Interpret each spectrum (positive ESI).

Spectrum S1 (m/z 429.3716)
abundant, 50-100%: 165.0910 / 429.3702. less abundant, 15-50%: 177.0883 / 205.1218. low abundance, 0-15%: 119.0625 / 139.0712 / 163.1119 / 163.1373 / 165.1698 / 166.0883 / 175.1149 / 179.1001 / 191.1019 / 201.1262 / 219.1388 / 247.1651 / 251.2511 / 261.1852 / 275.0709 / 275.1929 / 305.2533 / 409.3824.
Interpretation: Composition C29H49O2+; not identified further. RT 9.5 min.

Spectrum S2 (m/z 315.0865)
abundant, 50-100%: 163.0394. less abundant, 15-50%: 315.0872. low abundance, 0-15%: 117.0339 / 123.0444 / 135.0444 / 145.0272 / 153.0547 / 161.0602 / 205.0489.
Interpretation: Assigned ions: 205.0489 C11H9O4+, 163.0394 C9H7O3+, 161.0602 C10H9O2+, 145.0272 C9H5O2+, 135.0444 C8H7O2+, 123.0444 C7H7O2+. Likely formula C17H14O6 ([M+H]+, ion C17H15O6+). RT 3.9 min.
Structure candidates for C17H14O6 [M+H]+, most likely first: 3,4-Dihydroxycinnamoyl-(Z)-2-(3,4-dihydroxyphenyl)ethenol, O=C(C=Cc1ccc(O)c(O)c1)OC=Cc1ccc(O)c(O)c1 (7%) | salvianolic acid F, O=C(O)C=Cc1ccc(O)c(O)c1C=Cc1ccc(O)c(O)c1 (4%) | something else (89%)

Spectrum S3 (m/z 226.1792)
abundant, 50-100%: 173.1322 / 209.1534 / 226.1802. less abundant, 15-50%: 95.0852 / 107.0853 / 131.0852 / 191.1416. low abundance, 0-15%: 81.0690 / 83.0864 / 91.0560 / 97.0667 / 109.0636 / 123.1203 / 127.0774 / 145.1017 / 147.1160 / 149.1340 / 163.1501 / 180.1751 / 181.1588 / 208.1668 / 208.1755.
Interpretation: Composition C13H24NO2+; not identified further. RT 7.5 min.

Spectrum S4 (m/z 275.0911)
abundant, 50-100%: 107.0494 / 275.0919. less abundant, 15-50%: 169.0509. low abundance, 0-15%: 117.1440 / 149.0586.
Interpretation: phloretin, O=C(CCc1ccc(O)cc1)c1c(O)cc(O)cc1O; C15H14O5, [M+H]+. No standard was run. Class: Linear 1,3-diarylpropanoids. RT 3.1 min.
Structure candidates for C15H14O5 [M+H]+, most likely first: phloretin, O=C(CCc1ccc(O)cc1)c1c(O)cc(O)cc1O (92%) | something else (8%)

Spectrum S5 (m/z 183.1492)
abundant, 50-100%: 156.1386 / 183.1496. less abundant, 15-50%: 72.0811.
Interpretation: Assigned ions: 156.1386 C9H18NO+, 72.0811 C4H10N+. Likely formula C10H18N2O ([M+H]+, ion C10H19N2O+). RT 3.1 min.

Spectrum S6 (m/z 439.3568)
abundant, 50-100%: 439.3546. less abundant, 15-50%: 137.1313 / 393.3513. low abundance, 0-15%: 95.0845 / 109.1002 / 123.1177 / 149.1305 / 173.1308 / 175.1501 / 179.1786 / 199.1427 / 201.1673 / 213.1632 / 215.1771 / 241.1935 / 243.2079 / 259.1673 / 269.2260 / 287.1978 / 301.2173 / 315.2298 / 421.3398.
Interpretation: Composition C30H47O2+; not identified further. RT 7.0 min.

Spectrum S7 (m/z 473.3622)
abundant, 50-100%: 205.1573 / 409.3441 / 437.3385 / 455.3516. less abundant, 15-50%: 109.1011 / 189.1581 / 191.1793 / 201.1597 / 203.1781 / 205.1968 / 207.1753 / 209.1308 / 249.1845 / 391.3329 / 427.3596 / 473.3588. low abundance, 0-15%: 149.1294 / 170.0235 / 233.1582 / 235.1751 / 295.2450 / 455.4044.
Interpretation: Fragment formulas: 455.3516 C30H47O3+, 437.3385 C30H45O2+, 409.3441 C29H45O+, 205.1573 C14H21O+. Composition C30H49O4+; not identified further. Class: Prenol lipids. RT 6.1 min.
Structure candidates for C30H48O4 [M+H]+, most likely first: Echinocystic acid, CC1(C)CCC2(C(=O)O)C(O)CC3(C)C(=CCC4C5(C)CCC(O)C(C)(C)C5CCC43C)C2C1 (26%) | Pomolic acid, CC1CCC2(C(=O)O)CCC3(C)C(=CCC4C5(C)CCC(O)C(C)(C)C5CCC43C)C2C1(C)O (19%) | Corosolic acid, CC1CCC2(C(=O)O)CCC3(C)C(=CCC4C5(C)CC(O)C(O)C(C)(C)C5CCC43C)C2C1C (11%) | Maslinic acid, CC1(C)CCC2(C(=O)O)CCC3(C)C(=CCC4C5(C)CC(O)C(O)C(C)(C)C5CCC43C)C2C1 (10%) | something else (34%)

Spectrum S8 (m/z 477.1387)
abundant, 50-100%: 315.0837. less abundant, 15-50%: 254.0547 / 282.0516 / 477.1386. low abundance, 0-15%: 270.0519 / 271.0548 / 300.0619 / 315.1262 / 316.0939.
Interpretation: [M+H]+ of C23H24O11: linaroside, COc1ccc(-c2cc(=O)c3c(O)c(OC)c(OC4OC(CO)C(O)C(O)C4O)cc3o2)cc1, or an isomer much like it. Class: Flavonoids. RT 3.4 min.

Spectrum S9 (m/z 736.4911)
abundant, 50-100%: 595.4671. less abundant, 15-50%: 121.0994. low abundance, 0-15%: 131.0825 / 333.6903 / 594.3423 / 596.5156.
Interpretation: PE 36:6, C41H70NO8P, [M+H]+; phosphatidylethanolamine by its class-specific fragments. RT 8.3 min.

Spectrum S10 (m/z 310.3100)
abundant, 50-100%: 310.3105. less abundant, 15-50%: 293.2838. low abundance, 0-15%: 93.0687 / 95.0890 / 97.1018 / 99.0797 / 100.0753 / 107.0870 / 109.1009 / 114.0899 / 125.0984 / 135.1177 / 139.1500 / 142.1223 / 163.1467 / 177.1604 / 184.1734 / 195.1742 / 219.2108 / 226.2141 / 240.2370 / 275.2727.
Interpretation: Composition C20H40NO+; not identified further. RT 7.8 min.

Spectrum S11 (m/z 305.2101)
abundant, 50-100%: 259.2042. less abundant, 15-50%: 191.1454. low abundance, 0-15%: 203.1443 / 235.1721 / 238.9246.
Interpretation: Composition C19H29O3+; not identified further. RT 5.6 min.

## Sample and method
Organism or sample type: Rosmarinus officinalis
Instrument: Maxis II qTOF
Sample metadata: material: stem; setting: plant zone 1; method: Maxis II qTOF
Study: Rosmarinus officinalis - Rosemary plant - 3D molecular cartography
MassIVE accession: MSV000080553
